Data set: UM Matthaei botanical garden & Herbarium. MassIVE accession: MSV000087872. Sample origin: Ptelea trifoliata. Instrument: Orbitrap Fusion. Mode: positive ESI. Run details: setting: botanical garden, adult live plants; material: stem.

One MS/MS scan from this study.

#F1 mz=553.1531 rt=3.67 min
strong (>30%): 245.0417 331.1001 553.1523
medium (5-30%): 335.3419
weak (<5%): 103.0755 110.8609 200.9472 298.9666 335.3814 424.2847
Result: The ion is C23H30NaO14+.
Annotated peaks: m/z 553.1523 precursor; m/z 331.1001 C12H20NaO9+; m/z 245.0417 C11H10NaO5+; m/z 103.0755 C5H11O2+
Chance of each structure for C23H30O14 [M+Na]+: 8% 2-methylchromone glycoside 1, COc1c(OC2OC(COC3OC(C)C(O)C(O)C3O)C(O)C(O)C2O)cc2oc(C)cc(=O)c2c1O; 7% COc1c(O)c(OC2OC(COC3OC(C)C(O)C(O)C3O)C(O)C(O)C2O)cc2oc(C)cc(=O)c12; 6% COc1cc2ccc(=O)oc2c(OC2OC(COC3OC(C)C(O)C(O)C3O)C(O)C(O)C2O)c1OC; 79% other
